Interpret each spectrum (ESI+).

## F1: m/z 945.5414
strong (>30%): 85.029 [C4H5O2+] 191.180 [C14H23+] 403.335 [C30H43+] 421.346 [C30H45O+] 439.357 [C30H47O2+] 583.400 [C36H55O6+] 601.409 [C36H57O7+]
medium (5-30%): 189.164 [C14H21+] 231.174 [C16H23O+] 391.336 [C29H43+]
-> Likely formula C48H80O18 ([M+H]+, ion C48H81O18+). Likely class: Prenol lipids. Estimated probability 0.98. tR 5.3 min.

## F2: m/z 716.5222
strong (>30%): 575.503 [C37H67O4+ (loss of C2H8NO4P)]
medium (5-30%): 57.071 [C4H9+] 81.070 [C6H9+] 89.060 95.086 [C7H11+] 109.101 [C8H13+] 197.096 [C14H13O+] 282.279 [C18H36NO+] 306.279 [C20H36NO+]
weak (<5%): 263.236 [C18H31O+]
-> Level 3: PE 34:2 | C39H74NO8P | [M+H]+. Only the total of carbons and double bonds is known. tR 7.3 min.

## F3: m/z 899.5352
strong (>30%): 85.029 [C4H5O2+] 129.055 [C6H9O3+] 215.179 [C16H23+] 423.362 [C30H47O+]
medium (5-30%): 97.029 [C5H5O2+] 147.065 [C6H11O4+] 203.179 [C15H23+] 225.076 [C11H13O5+] 405.351 [C30H45+] 441.373 [C30H49O2+]
-> Likely formula C47H78O16 ([M+H]+, ion C47H79O16+). Estimated probability 0.92. tR 5.4 min.

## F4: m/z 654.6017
strong (>30%): 60.045 [C2H6NO+] 262.253 [C18H32N+] 280.263 [C18H34NO+] 298.274 [C18H36NO2+] 636.592 [C40H78NO4+ (loss of H2O)]
medium (5-30%): 245.226 [C18H29+] 263.237 [C18H31O+] 356.353 [C22H46NO2+] 618.581 [C40H76NO3+ (loss of 2 H2O)] 654.604 [precursor]
-> Likely formula C40H79NO5 ([M+H]+, ion C40H80NO5+). Estimated probability 1.00. tR 8.2 min.

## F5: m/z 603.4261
strong (>30%): 203.179 [C15H23+] 215.179 [C16H23+] 423.362 [C30H47O+ (loss of C6H12O6)]
medium (5-30%): 189.164 [C14H21+] 201.163 [C15H21+] 217.195 [C16H25+] 233.191 [C16H25O+] 337.177 405.350 [C30H45+ (loss of C6H14O7)] 441.369
-> Composition C36H59O7+; not identified further. Likely class: Prenol lipids. Estimated probability 1.00. tR 6.6 min.

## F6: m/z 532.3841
strong (>30%): 60.045 [C2H6NO+] 116.107 [C6H14NO+] 280.263 [C18H34NO+] 298.274 [C18H36NO2+] 370.331 [C22H44NO3+ (loss of C6H10O5)] 532.384 [precursor]
medium (5-30%): 85.029 [C4H5O2+] 222.097 [C8H16NO6+] 278.160 [C12H24NO6+] 460.327 [C24H46NO7+ (loss of C4H8O)]
-> Ion formula probably C28H54NO8+. Estimated probability 0.81. tR 7.4 min.

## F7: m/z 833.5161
strong (>30%): 573.488 [C37H65O4+]
medium (5-30%): 71.086 [C5H11+] 81.070 [C6H9+] 83.086 [C6H11+] 85.102 [C6H13+] 93.070 [C7H9+] 95.086 [C7H11+] 109.102 [C8H13+] 121.101 [C9H13+] 313.274 [C19H37O3+]
-> Likely formula C43H77O13P ([M+H]+, ion C43H78O13P+). Likely class: Glycerophospholipids. Estimated probability 0.98. tR 7.6 min.

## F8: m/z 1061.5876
strong (>30%): 85.029 [C4H5O2+] 129.055 [C6H9O3+] 215.179 [C16H23+] 405.351 [C30H45+] 423.362 [C30H47O+] 585.414 [C36H57O6+]
medium (5-30%): 97.029 [C5H5O2+] 147.065 [C6H11O4+] 191.179 [C14H23+] 203.179 [C15H23+]
-> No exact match. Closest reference: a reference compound, CC1(C)CCC2(COC3OC(CO)C(O)C(O)C3O)C(O)CC3(C)C(=CCC4C5(C)CCC(OC6OC(COC7OC(COC8OCC(O)C(O)C8O)C(O)C(O)C7O)C(O)C(O)C6O)C(C)(C)C5CCC43C)C2C1 ([M+H]+ 1077.5840), shifted by -15.9949 (-O). 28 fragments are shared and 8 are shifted. Ion C53H89O21+, neutral C53H88O21. Most simply one oxygen fewer (a deoxy form), position undetermined. Treat the relationship as a lead only. tR 5.4 min.

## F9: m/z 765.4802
strong (>30%): 191.180 [C14H23+] 201.164 [C15H21+] 203.180 [C15H23+] 215.180 [C16H23+] 405.351 [C30H45+] 423.360
medium (5-30%): 189.164 [C14H21+] 217.196 [C16H25+] 233.190 [C16H25O+] 585.415 [C36H57O6+ (loss of C6H12O6)]
-> Composition C42H69O12+; not identified further. Likely class: Prenol lipids. Estimated probability 1.00. tR 5.8 min.

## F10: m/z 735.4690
strong (>30%): 203.179 [C15H23+] 215.179 [C16H23+] 405.352 [C30H45+] 423.362 [C30H47O+] 555.404 [C35H55O5+ (loss of C6H12O6)]
medium (5-30%): 189.164 [C14H21+] 191.179 [C14H23+] 201.164 [C15H21+] 217.195 [C16H25+] 233.189 [C16H25O+]
-> Likely formula C41H66O11 ([M+H]+, ion C41H67O11+). Estimated probability 0.71. tR 5.8 min.

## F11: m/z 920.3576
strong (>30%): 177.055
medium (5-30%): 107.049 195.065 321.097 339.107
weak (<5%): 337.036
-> No annotation. tR 5.9 min.

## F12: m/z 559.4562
strong (>30%): 95.086 [C7H11+] 121.101 [C9H13+] 135.117 [C10H15+] 217.195 [C16H25+] 235.206 [C16H27O+] 253.216 [C16H29O2+] 469.404 [C32H53O2+ (loss of H10O5)] 487.414 [C32H55O3+ (loss of H8O4)] 505.425 [C32H57O4+ (loss of 3 H2O)]
medium (5-30%): 97.102 [C7H13+]
-> Likely formula C32H62O7 ([M+H]+, ion C32H63O7+). Estimated probability 0.95. tR 8.1 min.
Possible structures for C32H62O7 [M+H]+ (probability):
O=C(O)CCCCCCCCC(O)CCCCCCOC(=O)CCCCCCCCC(O)CCCCCCO, p=0.17
O=C(O)CCCCCCCCC(CCCCCCO)OC(=O)CCCCCCCCC(O)CCCCCCO, p=0.06
something else, p=0.77

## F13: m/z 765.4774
strong (>30%): 191.179 [C14H23+] 203.179 [C15H23+] 215.179 [C16H23+] 405.351 [C30H45+] 423.362 [C30H47O+] 585.415 [C36H57O6+ (loss of C6H12O6)]
medium (5-30%): 189.164 [C14H21+] 201.164 [C15H21+] 217.195 [C16H25+] 233.190 [C16H25O+]
-> Composition C42H69O12+; not identified further. Estimated probability 1.00. tR 5.4 min.

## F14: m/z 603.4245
strong (>30%): 191.179 [C14H23+] 203.179 [C15H23+] 215.179 [C16H23+] 219.174 [C15H23O+] 233.190 [C16H25O+] 423.362 [C30H47O+ (loss of C6H12O6)]
medium (5-30%): 189.164 [C14H21+] 201.164 [C15H21+] 221.190 [C15H25O+] 405.351 [C30H45+ (loss of C6H14O7)]
-> Composition C36H59O7+; not identified further. Likely class: Prenol lipids. Estimated probability 1.00. tR 5.4 min.

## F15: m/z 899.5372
strong (>30%): 423.362 [C30H47O+] 441.372 [C30H49O2+]
medium (5-30%): 85.029 [C4H5O2+] 97.029 [C5H5O2+] 115.039 [C5H7O3+] 129.055 [C6H9O3+] 147.065 [C6H11O4+] 203.179 [C15H23+] 215.179 [C16H23+] 233.190 [C16H25O+]
-> Composition C47H79O16+; not identified further. Likely class: Prenol lipids. Estimated probability 0.99. tR 6.6 min.

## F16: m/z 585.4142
strong (>30%): 189.164 [C14H21+] 191.179 [C14H23+] 201.164 [C15H21+] 203.179 [C15H23+] 215.179 [C16H23+] 405.352 [C30H45+ (loss of C6H12O6)] 585.416 [precursor]
medium (5-30%): 85.029 [C4H5O2+] 217.195 [C16H25+] 423.363 [C30H47O+ (loss of C6H10O5)]
-> Composition C36H57O6+; not identified further. This ion alone may not settle the call. Estimated probability 0.97. tR 5.4 min.

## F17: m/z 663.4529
strong (>30%): 495.266 [C30H40O4P+ (loss of C12H24)] 551.328 [C34H48O4P+ (loss of C8H16)] 607.391 [C38H56O4P+ (loss of C4H8)]
medium (5-30%): 439.204 [C26H32O4P+] 663.448 [precursor]
weak (<5%): 383.138
-> [M+H]+ of Tris(2,4-di-tert-butylphenyl)phosphate (C42H63O4P); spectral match. CC(C)(C)c1ccc(OP(=O)(Oc2ccc(C(C)(C)C)cc2C(C)(C)C)Oc2ccc(C(C)(C)C)cc2C(C)(C)C)c(C(C)(C)C)c1 Stereochemistry is not determined. (Organic phosphoric acids and derivatives). tR 8.4 min.

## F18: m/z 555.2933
strong (>30%): 155.010 [C3H8O5P+] 313.273 [C19H37O3+]
medium (5-30%): 57.071 [C4H9+] 71.086 [C5H11+] 83.086 [C6H11+] 95.086 [C7H11+] 98.984 [H4O4P+] 239.237 [C16H31O+] 317.063 [C9H18O10P+] 393.238
-> [M+H-H2O]+ of LPI 16:0, C25H49O12P. Estimated probability 0.91. tR 8.5 min.

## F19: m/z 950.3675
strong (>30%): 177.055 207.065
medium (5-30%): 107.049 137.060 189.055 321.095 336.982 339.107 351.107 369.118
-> No confident match or formula. tR 5.8 min.

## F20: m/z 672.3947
strong (>30%): 89.060 [C4H9O2+] 133.086 [C6H13O3+] 197.096 [C14H13O+]
medium (5-30%): 87.045 [C4H7O2+] 169.101 [C13H13+] 177.112 [C8H17O4+] 195.081 [C14H11O+] 223.112 [C16H15O+] 241.122 [C16H17O2+] 285.149 [C18H21O3+]
-> Likely formula C34H54O12 ([M+NH4]+, ion C34H58NO12+). Likely class: Phenol ethers. Estimated probability 0.98. tR 7.3 min.
Possible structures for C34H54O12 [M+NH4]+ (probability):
OCCOCCOCCOCCOCCOCCOCCOCCOCCOCCOCCOc1ccccc1-c1ccccc1 (in silico), p=0.05
OCCOCCOCCOCCOCCOCCOCCOCCOCCOCCOCCOc1ccc(-c2ccccc2)cc1 (in silico), p=0.05
something else, p=0.90

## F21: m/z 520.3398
strong (>30%): 104.107 [C5H14NO+] 184.073 [C5H15NO4P+] 520.340 [precursor]
medium (5-30%): 502.331 [C26H49NO6P+ (loss of H2O)]
weak (<5%): 86.097 [C5H12N+] 337.064
-> LPC 18:2, C26H50NO7P, [M+H]+; lysophosphatidylcholine by its class-specific fragments. The chain is known only by its carbons and double bonds. tR 7.2 min.

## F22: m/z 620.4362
strong (>30%): 57.071 [C4H9+] 89.060 [C4H9O2+] 133.086 [C6H13O3+] 177.112 [C8H17O4+] 277.216 [C18H29O2+]
medium (5-30%): 87.045 [C4H7O2+] 165.091 [C10H13O2+] 233.190 [C16H25O+] 603.409 [C32H59O10+ (loss of NH3)] 620.436 [precursor]
-> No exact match. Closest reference: Nonoxynol-9, CCCCCCCCCc1ccc(OCCOCCOCCOCCOCCOCCOCCOCCOCCO)cc1 ([M+NH4]+ 634.4525), shifted by -14.0157 (-CH2). (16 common, 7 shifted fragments) Likely C32H58O10, observed as [M+NH4]+. Reads as one CH2 fewer (demethylated form or lower homolog). Treat the relationship as a lead only. tR 8.1 min.

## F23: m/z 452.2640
strong (>30%): 89.060 133.086 197.096 [C14H13O+] 241.122 [C16H17O2+]
medium (5-30%): 169.101 [C13H13+] 177.112 195.081 [C14H11O+] 223.112 [C16H15O+] 285.149 435.237 [C24H35O7+ (loss of NH3)]
-> Likely formula C24H34O7 ([M+NH4]+, ion C24H38NO7+). Likely class: Phenol ethers. Estimated probability 0.98. tR 7.4 min.
Possible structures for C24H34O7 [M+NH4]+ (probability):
OCCOCCOCCOCCOCCOCCOc1ccc(-c2ccccc2)cc1, p=0.15
OCCOCCOCCOCCOCCOCCOc1ccccc1-c1ccccc1 (in silico), p=0.05
something else, p=0.80

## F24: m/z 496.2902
strong (>30%): 89.060 [C4H9O2+] 133.086 [C6H13O3+] 197.096 [C14H13O+]
medium (5-30%): 169.101 [C13H13+] 177.112 [C8H17O4+] 195.080 [C14H11O+] 223.112 [C16H15O+] 241.122 [C16H17O2+] 285.148 479.264 [C26H39O8+ (loss of NH3)]
-> Likely formula C26H38O8 ([M+NH4]+, ion C26H42NO8+). Estimated probability 0.95. tR 7.3 min.
Possible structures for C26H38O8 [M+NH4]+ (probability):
OCCOCCOCCOCCOCCOCCOCCOc1ccccc1-c1ccccc1 (in silico), p=0.09
OCCOCCOCCOCCOCCOCCOCCOc1ccc(-c2ccccc2)cc1 (in silico), p=0.05
something else, p=0.86

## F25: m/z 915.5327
strong (>30%): 421.346 [C30H45O+] 439.357 [C30H47O2+]
medium (5-30%): 85.029 [C4H5O2+] 115.039 [C5H7O3+] 147.065 [C6H11O4+] 191.178 207.174 [C14H23O+] 409.347 [C29H45O+] 457.367 [C30H49O3+]
weak (<5%): 231.174 [C16H23O+]
-> Composition C47H79O17+; not identified further. Likely class: Prenol lipids. Estimated probability 0.95. tR 6.4 min.

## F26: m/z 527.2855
strong (>30%): 241.195 [C18H25+] 259.205 [C18H27O+] 351.253 [C21H35O4+ (loss of C6H8O6)]
medium (5-30%): 121.101 [C9H13+] 133.101 [C10H13+] 135.117 [C10H15+] 141.018 [C6H5O4+] 147.117 [C11H15+] 149.132 [C11H17+] 161.132 [C12H17+]
-> Composition C27H43O10+; not identified further. Estimated probability 0.93. tR 7.0 min.

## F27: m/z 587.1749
strong (>30%): 329.084 [C12H18NaO9+] 587.173 [precursor]
medium (5-30%): 107.050 [C7H7O+] 175.036 [C8H8NaO3+] 314.068 336.982 337.019 [C14H9O10+] 435.127 466.302 525.175 [C26H30NaO10+ (loss of CH2O3)]
-> Likely formula C27H32O13 ([M+Na]+, ion C27H32NaO13+). Estimated probability 0.95. tR 5.7 min.

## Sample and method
Organism: Kummerowia striata
Mass spectrometer: Orbitrap Fusion
Run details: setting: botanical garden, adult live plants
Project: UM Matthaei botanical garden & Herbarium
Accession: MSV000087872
